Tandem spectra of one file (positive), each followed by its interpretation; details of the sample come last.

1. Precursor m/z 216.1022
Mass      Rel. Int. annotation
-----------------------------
216.102   100       C13H14NO2+ precursor
170.096   98        C12H12N+
143.086   62        C11H11+
129.070   14        C10H9+
153.070   10        C12H9+
188.107   8         C12H14NO+
142.065   8         C10H8N+
157.026   7
128.062   4
169.088   3
-> Ion C13H14NO2+, likely [M+H]+ of C13H13NO2; structure open. Elutes at 2.5 min.

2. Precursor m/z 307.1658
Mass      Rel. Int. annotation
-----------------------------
164.071   100       C9H10NO2+
138.091   32        C8H12NO+
182.081   23        C9H12NO3+
152.071   16        C8H10NO2+
136.076   11        C8H10NO+
170.081   6         C8H12NO3+
124.076   5         C7H10NO+
289.155   4         C16H21N2O3+
126.091   4
307.162   4         C16H23N2O4+ precursor
-> The ion is C16H23N2O4+. Elutes at 3.0 min.

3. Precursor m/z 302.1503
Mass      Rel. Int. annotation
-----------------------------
159.092   100       C10H11N2+
285.123   44        C16H17N2O3+
239.070   32
70.065    24
114.055   23
170.060   23        C11H8NO+
132.081   22        C9H10N+
116.071   18
144.081   18        C10H10N+
130.065   14
-> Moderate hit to trp-pro, NC(Cc1c[nH]c2ccccc12)C(=O)N1CCCC1C(=O)O; C16H19N3O3 as [M+H]+. The formula is firmer than the structure. Elutes at 2.6 min.

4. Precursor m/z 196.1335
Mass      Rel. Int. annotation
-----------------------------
140.071   100       C7H10NO2+
178.123   66        C11H16NO+
196.133   44        C11H18NO2+ precursor
150.128   37        C10H16N+
94.065    17        C6H8N+
112.076   7         C6H10NO+
108.081   6         C7H10N+
133.101   4
107.086   3
168.138   3
-> The ion is C11H18NO2+. Elutes at 2.5 min.

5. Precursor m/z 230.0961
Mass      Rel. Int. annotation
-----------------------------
127.032   100       C5H7N2S+
186.106   46        C8H16N3S+
60.081    31        C3H10N+ protonated trimethylamine
230.096   13        C9H16N3O2S+ precursor
84.960    6
69.058    4
70.065    4
100.021   2         C4H6NS+
68.050    2         C4H6N+
212.110   2
-> Putatively Ergothioneine (C9H15N3O2S, [M+H]+): [nH]1cc(CC(C(=O)[O-])[N+](C)(C)C)[nH]c1=S. Elutes at 3.0 min.

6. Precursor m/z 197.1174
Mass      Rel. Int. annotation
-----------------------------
179.107   100       C11H15O2+
197.117   78        C11H17O3+ precursor
135.117   56        C10H15+
133.101   36        C10H13+
161.096   33        C11H13O+
107.085   32        C8H11+
93.070    12        C7H9+
105.070   5         C8H9+
151.112   4         C10H15O+
137.096   4         C9H13O+
-> Neutral formula C11H16O3 ([M+H]+); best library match Loliolide, SMILES CC1(C)CC(O)CC2(C)OC(=O)C=C12. Elutes at 2.8 min.

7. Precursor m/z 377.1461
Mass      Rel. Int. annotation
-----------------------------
243.088   100       C12H11N4O2+ from *n1c2nc(=O)[nH]c(=O)c-2nc2cc(C)c(C)cc21
377.146   93        C17H21N4O6+ precursor
69.034    12        C4H5O+
99.044    10        C5H7O2+
172.087   8         C10H10N3+
57.034    8         C3H5O+
86.097    6
216.077   5         C11H10N3O2+
359.134   5         C17H19N4O5+
200.082   4         C11H10N3O+
-> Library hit: Riboflavin; C17H20N4O6; [M+H]+; Cc1cc2nc3c(=O)[nH]c(=O)nc-3n(CC(O)C(O)C(O)CO)c2cc1C. Elutes at 2.5 min.

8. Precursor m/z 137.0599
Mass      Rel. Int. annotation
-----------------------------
81.070    100       C6H9+
55.018    53        C3H3O+
137.060   31        C8H9O2+ precursor
79.054    25        C6H7+
109.065   22        C7H9O+
-> The ion is C8H9O2+. Elutes at 2.6 min.

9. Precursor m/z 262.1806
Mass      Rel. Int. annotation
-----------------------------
262.180   100       C16H24NO2+ precursor
120.081   46        C8H10N+
116.070   30        C5H10NO2+
70.066    16        C4H8N+
86.097    13        C5H12N+
216.174   10        C15H22N+
244.170   9         C16H22NO+
129.103   9
84.081    7         C5H10N+
72.081    5         C4H10N+
-> The ion is C16H24NO2+. Elutes at 2.2 min.

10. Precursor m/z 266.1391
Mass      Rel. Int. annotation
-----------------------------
85.029    100       C4H5O2+
266.139   29        C14H20NO4+ precursor
207.065   27        C11H11O4+
72.081    25        C4H10N+
86.097    12        C5H12N+
105.033   10        C7H5O+
120.081   7         C8H10N+
220.131   7
73.085    7
204.247   7
-> The ion is C14H20NO4+. Elutes at 2.0 min.

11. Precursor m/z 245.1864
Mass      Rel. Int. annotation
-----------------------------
72.081    100       C4H10N+
86.097    74        C5H12N+
146.117   69        C7H16NO2+
70.065    9         C4H8N+
245.187   8         C12H25N2O3+ precursor
120.081   7         C8H10N+
55.055    6         C4H7+
132.102   4         C6H14NO2+
84.081    4         C5H10N+
185.165   4         C10H21N2O+
-> Ion C12H25N2O3+, likely [M+H]+ of C12H24N2O3; structure open. Likely class: Carboxylic acids and derivatives. Elutes at 2.7 min.

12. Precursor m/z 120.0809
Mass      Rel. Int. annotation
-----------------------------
120.081   100       C8H10N+ precursor
103.054   26        C8H7+
97.008    23
93.070    8         C7H9+
74.060    6
91.054    4         C7H7+
56.050    3         C3H6N+
78.997    3
102.013   3
102.091   2
-> The ion is C8H10N+. Elutes at 2.3 min.

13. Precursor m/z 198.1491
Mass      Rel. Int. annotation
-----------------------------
124.076   100       C7H10NO+
96.081    77        C6H10N+
198.149   47        C11H20NO2+ precursor
138.091   22        C8H12NO+
152.144   14        C10H18N+
166.087   13
110.060   9         C6H8NO+
69.070    4         C5H9+
91.054    4         C7H7+
154.159   4         C10H20N+
-> The ion is C11H20NO2+. Elutes at 3.0 min.

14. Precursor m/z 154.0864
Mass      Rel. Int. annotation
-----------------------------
108.081   100       C7H10N+
154.086   52        C8H12NO2+ precursor
126.091   15        C7H12NO+
136.076   11        C8H10NO+
113.964   11
91.054    11        C7H7+
81.070    6         C6H9+
72.937    5
131.974   4
93.057    3
-> The ion is C8H12NO2+. Elutes at 2.8 min.

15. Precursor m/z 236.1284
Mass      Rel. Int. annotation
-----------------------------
236.128   100       C13H18NO3+ precursor
84.081    30        C5H10N+
105.070   19        C8H9+
190.122   17        C12H16NO+
70.066    7         C4H8N+
214.758   7
153.040   6
100.113   6         C6H14N+
63.972    5
-> Ion C13H18NO3+, likely [M+H]+ of C13H17NO3; structure open. Elutes at 0.7 min.
Chance of each structure for C13H17NO3 [M+H]+: 1-(2-hydroxy-2-phenylethyl)pyrrolidine-2-carboxylic acid, O=C(O)C1CCCN1CC(O)c1ccccc1 0.12; 4-hydroxy-1-(2-phenylethyl)pyrrolidine-2-carboxylic acid, O=C(O)C1CC(O)CN1CCc1ccccc1 0.05; Virosine B, O=C1C=C2CC3C(O)CC2(O1)C1CCCCN31 0.04; something else 0.79

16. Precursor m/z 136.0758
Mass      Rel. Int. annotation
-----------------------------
91.054    100       C7H7+
56.965    40
136.076   37        C8H10NO+ precursor
55.935    9
119.049   6         C8H7O+
72.937    6
90.948    3
125.961   3
64.923    3
105.923   3
-> The ion is C8H10NO+. Elutes at 1.5 min.

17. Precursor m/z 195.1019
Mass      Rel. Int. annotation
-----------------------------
149.096   100       C10H13O+
111.044   89        C6H7O2+
195.102   49        C11H15O3+ precursor
131.086   47        C10H11+
121.101   37        C9H13+
177.091   30        C11H13O2+
107.086   25        C8H11+
151.112   22        C10H15O+
136.048   20
135.080   18        C9H11O+
-> The ion is C11H15O3+. Elutes at 2.7 min.

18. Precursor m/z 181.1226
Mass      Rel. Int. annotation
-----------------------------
163.112   100       C11H15O+
181.122   54        C11H17O2+ precursor
125.060   43        C7H9O2+
111.044   20        C6H7O2+
121.101   17        C9H13+
107.086   14        C8H11+
145.101   13        C11H13+
83.049    11        C5H7O+
135.117   11        C10H15+
57.070    10        C4H9+
-> The ion is C11H17O2+. May be an in-source fragment. Elutes at 2.7 min.

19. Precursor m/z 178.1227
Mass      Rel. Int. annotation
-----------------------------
178.122   100       C11H16NO+ precursor
119.049   55        C8H7O+
172.943   22
58.066    21        C3H8N+
160.076   13
56.965    12
91.054    12        C7H7+
132.081   8         C9H10N+
-> The ion is C11H16NO+. Elutes at 1.8 min.
Chance of each structure for C11H16NO [M]+: (2-formylphenyl)methyl-trimethylazanium, C[N+](C)(C)Cc1ccccc1C=O 0.35; (3-formylphenyl)methyl-trimethylazanium, C[N+](C)(C)Cc1cccc(C=O)c1 0.12; trimethyl(phenacyl)azanium, C[N+](C)(C)CC(=O)c1ccccc1 0.12; (4-formylphenyl)methyl-trimethylazanium, C[N+](C)(C)Cc1ccc(C=O)cc1 0.05; [(E)-2-(4-hydroxyphenyl)ethenyl]-trimethylazanium, C[N+](C)(C)C=Cc1ccc(O)cc1 0.03; something else 0.33

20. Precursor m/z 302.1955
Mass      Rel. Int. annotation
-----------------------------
302.195   100       C15H28NO5+ precursor
102.091   63        C5H12NO+
86.097    25        C5H12N+
123.117   17        C9H15+
185.165   12
72.081    12        C4H10N+
84.081    12        C5H10N+
284.186   10        C15H26NO4+
232.155   10        C11H22NO4+
70.065    7         C4H8N+
-> Ion formula probably C15H28NO5+. Elutes at 0.7 min.
Chance of each structure for C15H27NO5 [M+H]+: CC1(C)CC(OC(=O)CCC(=O)O)CC(C)(C)N1CCO 0.18; CCON1C(C)(C)CC(OC(=O)CCC(=O)O)CC1(C)C 0.05; something else 0.77

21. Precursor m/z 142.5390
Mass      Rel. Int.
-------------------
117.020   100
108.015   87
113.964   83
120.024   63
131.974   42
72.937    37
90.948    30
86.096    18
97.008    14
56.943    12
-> Unassigned. Elutes at 1.9 min.

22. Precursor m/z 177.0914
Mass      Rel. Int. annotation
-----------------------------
177.091   100       C11H13O2+ precursor
131.086   89        C10H11+
149.096   64        C10H13O+
121.101   43        C9H13+
93.070    42        C7H9+
91.054    27        C7H7+
105.070   25        C8H9+
79.054    19        C6H7+
111.044   18        C6H7O2+
117.070   18        C9H9+
-> The ion is C11H13O2+. Elutes at 3.1 min.

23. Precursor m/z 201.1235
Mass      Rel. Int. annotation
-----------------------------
86.096    100       C5H12N+
173.128   83        C8H17N2O2+
60.045    32        C2H6NO+
87.055    24        C3H7N2O+
128.107   19        C7H14NO+
112.112   4         C7H14N+
72.081    3
70.065    3
84.081    3
52.924    2
-> The ion is C9H17N2O3+. Elutes at 2.5 min.

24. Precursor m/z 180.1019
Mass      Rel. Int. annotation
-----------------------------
121.065   100       C8H9O+
180.102   82        C10H14NO2+ precursor
134.096   66        C9H12N+
136.112   65        C9H14N+
108.081   47        C7H10N+
60.081    20        C3H10N+
107.085   19        C8H11+
100.024   15
174.985   9
135.104   9
-> Ion C10H14NO2+, likely [M+H]+ of C10H13NO2; structure open. Elutes at 0.8 min.

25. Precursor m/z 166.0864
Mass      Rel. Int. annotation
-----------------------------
120.081   100       C8H10N+
121.065   68        C8H9O+
166.086   16        C9H12NO2+ precursor
142.967   11
138.055   9         C7H8NO2+
91.054    4         C7H7+
93.070    4
98.011    3
150.838   3
52.013    3
-> The ion is C9H12NO2+. May be an in-source fragment. Elutes at 0.9 min.

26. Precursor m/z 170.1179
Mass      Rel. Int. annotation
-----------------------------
138.091   100       C8H12NO+
170.118   88        C9H16NO2+ precursor
110.060   39        C6H8NO+
110.097   34        C7H12N+
95.086    20        C7H11+
100.076   17        C5H10NO+
140.107   15        C8H14NO+
96.044    13        C5H6NO+
85.065    12        C5H9O+
96.081    11        C6H10N+
-> The ion is C9H16NO2+. Elutes at 2.2 min.

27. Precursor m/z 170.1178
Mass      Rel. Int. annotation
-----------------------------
138.091   100       C8H12NO+
170.118   38        C9H16NO2+ precursor
110.096   28        C7H12N+
110.060   27        C6H8NO+
95.086    17        C7H11+
140.107   14        C8H14NO+
93.070    10        C7H9+
96.044    9         C5H6NO+
96.081    7         C6H10N+
85.065    7         C5H9O+
-> The ion is C9H16NO2+. Elutes at 2.6 min.

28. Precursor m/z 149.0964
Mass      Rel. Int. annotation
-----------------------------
149.096   100       C10H13O+ precursor
131.086   39        C10H11+
93.070    24        C7H9+
121.101   22        C9H13+
121.029   12
91.054    11        C7H7+
107.086   10        C8H11+
79.054    10        C6H7+
105.070   7         C8H9+
121.065   4         C8H9O+
-> The ion is C10H13O+. Elutes at 2.7 min.

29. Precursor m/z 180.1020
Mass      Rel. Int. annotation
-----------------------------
136.112   100       C9H14N+
180.102   71        C10H14NO2+ precursor
134.096   65        C9H12N+
108.081   65        C7H10N+
107.086   38        C8H11+
135.104   13        C9H13N+•
92.049    12        C6H6N+
121.065   9         C8H9O+
93.070    9         C7H9+
152.107   8         C9H14NO+
-> Ion C10H14NO2+, likely [M+H]+ of C10H13NO2; structure open. Elutes at 1.2 min.

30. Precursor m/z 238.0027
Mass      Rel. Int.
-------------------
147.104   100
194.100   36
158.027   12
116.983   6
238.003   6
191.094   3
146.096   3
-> Unassigned. Elutes at 0.8 min.

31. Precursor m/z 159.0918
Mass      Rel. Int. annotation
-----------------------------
159.092   100       C10H11N2+ precursor
132.081   63        C9H10N+
128.951   18
55.935    14
130.065   11        C9H8N+
142.065   10        C10H8N+
146.962   10
135.945   7
153.956   6
99.044    6
-> The ion is C10H11N2+. Elutes at 0.9 min.

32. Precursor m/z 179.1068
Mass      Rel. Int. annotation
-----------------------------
179.107   100       C11H15O2+ precursor
133.101   38        C10H13+
161.096   22        C11H13O+
107.086   22        C8H11+
93.070    9         C7H9+
105.070   8         C8H9+
91.054    5         C7H7+
121.065   4         C8H9O+
119.085   4         C9H11+
95.049    3         C6H7O+
-> Ion C11H15O2+, likely [M+H]+ of C11H14O2; structure open. Elutes at 3.0 min.
Chance of each structure: Loliolide, CC1(C)CC(O)CC2(C)OC(=O)C=C12 as [M+H-H2O]+ 0.19; 4a,7-dimethyl-6,8a-dihydro-5H-chromen-2-one, CC1=CC2OC(=O)C=CC2(C)CC1 as [M+H]+ 0.04; something else 0.77

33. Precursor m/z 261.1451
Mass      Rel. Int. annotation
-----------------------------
86.097    100       C5H12N+
132.102   46        C6H14NO2+
84.045    21        C4H6NO+
198.112   18        C10H16NO3+
120.081   14
130.050   14        C5H8NO3+
244.119   9         C11H18NO5+
84.081    6
-> C11H20N2O5, seen as [M+H]+. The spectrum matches gamma-Glutamylleucine, CC(C)CC(NC(=O)CCC(N)C(=O)O)C(=O)O (MSI level 2). Stereochemistry is not determined. Elutes at 1.0 min.

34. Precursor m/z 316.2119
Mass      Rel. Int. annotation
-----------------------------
102.091   100       C5H12NO+
316.212   46        C16H30NO5+ precursor
123.117   27        C9H15+
84.081    6         C5H10N+
86.097    6         C5H12N+
62.060    4         C2H8NO+
128.107   3
72.081    3
81.070    3
115.039   3
-> Ion C16H30NO5+, likely [M+H]+ of C16H29NO5; structure open. Elutes at 1.9 min.
Chance of each structure for C16H29NO5 [M+H]+: COC(=O)CCC(=O)OCCN1C(C)(C)CC(O)CC1(C)C 0.10; CC1(C)CC(OC(=O)CCCC(=O)O)CC(C)(C)N1CCO (in silico) 0.04; COC(=O)CCC(=O)OC1CC(C)(C)N(CCO)C(C)(C)C1 (in silico) 0.04; something else 0.82

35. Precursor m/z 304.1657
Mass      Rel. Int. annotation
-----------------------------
188.070   100       C11H10NO2+ from *C(Cc1c[nH]c2ccccc12)C(=O)O
72.081    96        C4H10N+ valine immonium
205.097   73        C11H13N2O2+ from *NC(Cc1c[nH]c2ccccc12)C(=O)O
304.164   18        C16H22N3O3+ precursor
70.065    12        C4H8N+
159.092   12        C10H11N2+ tryptophan immonium
146.060   11        C9H8NO+
86.097    9         C5H12N+
84.081    8         C5H10N+
144.081   8         C10H10N+
-> Level 2: Val-trp | C16H21N3O3 | [M+H]+ | O=C(O)C(Cc1c[nH]c2ccccc12)NC(=O)C(N)C(C)C. Elutes at 2.4 min.

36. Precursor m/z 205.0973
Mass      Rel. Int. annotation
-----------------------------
188.070   100       C11H10NO2+
146.060   98        C9H8NO+
144.081   16        C10H10N+
120.081   10
118.065   10        C8H8N+
178.061   10
160.050   7
132.081   7         C9H10N+
159.092   6         C10H11N2+
205.095   4         C11H13N2O2+ precursor
-> Tryptophan, C11H12N2O2, [M+H]+, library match (level 2). SMILES NC(Cc1c[nH]c2ccccc12)C(=O)O The isomer O=C(O)CNCc1c[nH]c2ccccc12 fits about as well. Elutes at 0.8 min.

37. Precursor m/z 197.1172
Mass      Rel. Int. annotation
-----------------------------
111.044   100       C6H7O2+
133.101   80        C10H13+
161.096   64        C11H13O+
151.112   47        C10H15O+
197.116   42        C11H17O3+ precursor
107.085   32        C8H11+
143.086   25        C11H11+
179.107   23        C11H15O2+
105.070   20        C8H9+
123.117   16        C9H15+
-> The ion is C11H17O3+. Elutes at 2.4 min.

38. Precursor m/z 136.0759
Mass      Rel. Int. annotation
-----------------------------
91.054    100       C7H7+
136.076   37        C8H10NO+ precursor
56.965    10
119.049   6         C8H7O+
55.935    3
108.081   3
-> The ion is C8H10NO+. Elutes at 2.2 min.

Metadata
Source given for the study: environmental samples
Instrument: Q Exactive
Method: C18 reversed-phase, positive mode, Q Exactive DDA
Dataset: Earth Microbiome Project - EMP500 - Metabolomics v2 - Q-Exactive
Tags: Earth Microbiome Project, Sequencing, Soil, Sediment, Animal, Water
